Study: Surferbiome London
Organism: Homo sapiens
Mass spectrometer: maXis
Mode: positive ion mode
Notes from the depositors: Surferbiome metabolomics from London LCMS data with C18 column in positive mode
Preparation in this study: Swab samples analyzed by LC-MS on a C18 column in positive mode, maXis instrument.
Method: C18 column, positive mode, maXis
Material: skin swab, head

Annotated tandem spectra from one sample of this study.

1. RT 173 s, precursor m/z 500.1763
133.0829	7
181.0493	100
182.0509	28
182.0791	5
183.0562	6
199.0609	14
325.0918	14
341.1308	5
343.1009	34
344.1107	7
Ion C22H30NO12+, likely [M+NH4]+ of C22H26O12; structure open. Class: Tannins.
Candidates for C22H26O12 [M+NH4]+, with the chance of each: 23% 4-Hydroxy-2-methoxyphenol 1-O-(6-O-syringoyl)glucoside, COc1cc(O)ccc1OC1OC(COC(=O)c2cc(OC)c(O)c(OC)c2)C(O)C(O)C1O; 12% COc1cc(OC2OC(COC(=O)c3cc(OC)c(O)c(OC)c3)C(O)C(O)C2O)ccc1O; 65% something else
Peak formulas, by exact mass: m/z 181.0493 C9H9O4+; m/z 199.0609 C12H9NO2+•; m/z 325.0918 C15H17O8+; m/z 343.1009 C15H19O9+

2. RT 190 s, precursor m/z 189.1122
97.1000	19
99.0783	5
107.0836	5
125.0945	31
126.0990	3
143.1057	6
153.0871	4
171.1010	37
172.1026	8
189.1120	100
Putatively Azelaic acid (C9H16O4, [M+H]+): O=C(O)CCCCCCCC(=O)O.
Peak formulas, by exact mass: m/z 97.1000 C7H13+; m/z 143.1057 C8H15O2+; m/z 171.1010 C9H15O3+; m/z 189.1120 precursor

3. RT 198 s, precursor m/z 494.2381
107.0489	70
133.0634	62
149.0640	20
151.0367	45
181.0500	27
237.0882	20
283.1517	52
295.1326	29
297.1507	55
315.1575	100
The ion is C25H36NO9+.
Peak formulas, by exact mass: m/z 107.0489 C7H7O+; m/z 133.0634 C9H9O+; m/z 283.1517 C15H23O5+; m/z 297.1507 C22H19N+•; m/z 315.1575 C19H23O4+

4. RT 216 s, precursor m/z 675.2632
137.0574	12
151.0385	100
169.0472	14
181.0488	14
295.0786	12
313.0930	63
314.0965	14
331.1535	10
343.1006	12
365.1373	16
Ion C34H43O14+, likely [M+H]+ of C34H42O14; structure open.
Candidates for C34H42O14 [M+H]+, with the chance of each: 48% COc1cc(CC(CO)C(CO)Cc2ccc(OC3OC(COC(=O)c4ccc(O)c(OC)c4)C(O)C(O)C3O)c(OC)c2)ccc1O; 52% something else
Peak formulas, by exact mass: m/z 151.0385 C8H7O3+; m/z 181.0488 C9H9O4+; m/z 295.0786 C14H15O7+; m/z 331.1535 C19H23O5+; m/z 343.1006 C15H19O9+; m/z 365.1373 C22H21O5+

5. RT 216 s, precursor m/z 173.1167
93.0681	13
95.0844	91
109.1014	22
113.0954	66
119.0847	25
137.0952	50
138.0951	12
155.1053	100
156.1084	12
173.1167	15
The ion is C9H17O3+.
Peak formulas, by exact mass: m/z 95.0844 C7H11+; m/z 109.1014 C8H13+; m/z 113.0954 C7H13O+; m/z 119.0847 C9H11+; m/z 137.0952 C9H13O+; m/z 155.1053 C9H15O2+; m/z 173.1167 precursor

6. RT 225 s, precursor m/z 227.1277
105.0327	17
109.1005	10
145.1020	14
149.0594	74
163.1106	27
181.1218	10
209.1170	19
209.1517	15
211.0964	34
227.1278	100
The ion is C12H19O4+.
Peak formulas, by exact mass: m/z 105.0327 C7H5O+; m/z 109.1005 C8H13+; m/z 149.0594 C9H9O2+; m/z 163.1106 C11H15O+; m/z 181.1218 C11H17O2+; m/z 209.1170 C12H17O3+; m/z 211.0964 C11H15O4+; m/z 227.1278 precursor

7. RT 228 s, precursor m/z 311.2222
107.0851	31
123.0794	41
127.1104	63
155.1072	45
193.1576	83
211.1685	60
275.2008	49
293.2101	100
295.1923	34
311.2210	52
The ion is C18H31O4+.
Peak formulas, by exact mass: m/z 107.0851 C8H11+; m/z 123.0794 C8H11O+; m/z 127.1104 C8H15O+; m/z 193.1576 C13H21O+; m/z 211.1685 C13H23O2+; m/z 275.2008 C18H27O2+; m/z 293.2101 C18H29O3+; m/z 311.2210 precursor

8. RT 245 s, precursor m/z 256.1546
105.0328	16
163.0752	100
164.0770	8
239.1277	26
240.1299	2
The ion is C13H22NO4+.
Peak formulas, by exact mass: m/z 105.0328 C7H5O+; m/z 163.0752 C10H11O2+; m/z 239.1277 C13H19O4+

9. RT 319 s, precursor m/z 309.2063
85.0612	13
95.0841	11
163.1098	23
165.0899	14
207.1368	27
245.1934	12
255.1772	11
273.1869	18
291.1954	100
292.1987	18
The ion is C18H29O4+.
Candidates for C18H28O4 [M+H]+, with the chance of each: 6% 9-A1-PhytoP, CCC1C=CC(=O)C1C=CC(O)CCCCCCCC(=O)O; 4% 9-B1-PhytoP, CCC1=C(C=CC(O)CCCCCCCC(=O)O)C(=O)CC1; 90% something else
Peak formulas, by exact mass: m/z 165.0899 C10H13O2+; m/z 207.1368 C13H19O2+; m/z 291.1954 C18H27O3+

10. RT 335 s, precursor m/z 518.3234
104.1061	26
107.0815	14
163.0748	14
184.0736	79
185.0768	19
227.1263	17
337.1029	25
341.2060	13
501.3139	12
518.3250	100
LPC 18:3, C26H48NO7P, [M+H]+; lysophosphatidylcholine by its class-specific fragments.
Peak formulas, by exact mass: m/z 104.1061 C5H14NO+; m/z 163.0748 C10H11O2+; m/z 184.0736 C5H15NO4P+; m/z 227.1263 C12H19O4+; m/z 341.2060 C15H34O6P+; m/z 518.3250 precursor

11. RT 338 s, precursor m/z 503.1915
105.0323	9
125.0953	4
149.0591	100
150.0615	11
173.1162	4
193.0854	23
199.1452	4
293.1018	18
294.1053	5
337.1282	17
Ion C26H31O10+, likely [M+H]+ of C26H30O10; structure open.
Candidates for C26H30O10 [M+H]+, with the chance of each: 22% O=C(CCC(=O)OCCOCCOC(=O)c1ccccc1)OCCOCCOC(=O)c1ccccc1 (in silico); 78% something else
Peak formulas, by exact mass: m/z 105.0323 C7H5O+; m/z 125.0953 C8H13O+; m/z 149.0591 C9H9O2+; m/z 173.1162 C9H17O3+; m/z 193.0854 C11H13O3+; m/z 293.1018 C15H17O6+; m/z 337.1282 C17H21O7+

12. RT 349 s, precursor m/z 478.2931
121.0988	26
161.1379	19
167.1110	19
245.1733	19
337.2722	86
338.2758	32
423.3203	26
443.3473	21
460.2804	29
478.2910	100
Lipid: LPE 18:2 (C23H44NO7P, [M+H]+).
Peak formulas, by exact mass: m/z 245.1733 C13H25O4+; m/z 337.2722 C21H37O3+; m/z 460.2804 C23H43NO6P+; m/z 478.2910 precursor

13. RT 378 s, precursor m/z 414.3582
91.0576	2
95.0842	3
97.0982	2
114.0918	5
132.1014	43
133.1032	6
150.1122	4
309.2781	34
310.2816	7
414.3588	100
The ion is C24H48NO4+.
Peak formulas, by exact mass: m/z 95.0842 C7H11+; m/z 114.0918 C6H12NO+; m/z 132.1014 C6H14NO2+; m/z 150.1122 C6H16NO3+; m/z 309.2781 C20H37O2+; m/z 414.3588 precursor

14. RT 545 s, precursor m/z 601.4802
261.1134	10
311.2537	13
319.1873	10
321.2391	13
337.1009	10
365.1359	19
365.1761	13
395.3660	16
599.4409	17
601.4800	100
Unassigned.

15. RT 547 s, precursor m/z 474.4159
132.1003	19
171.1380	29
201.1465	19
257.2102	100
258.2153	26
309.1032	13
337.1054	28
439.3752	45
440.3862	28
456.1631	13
The ion is C27H56NO5+.
Peak formulas, by exact mass: m/z 171.1380 C10H19O2+; m/z 201.1465 C11H21O3+; m/z 257.2102 C15H29O3+; m/z 439.3752 C27H51O4+
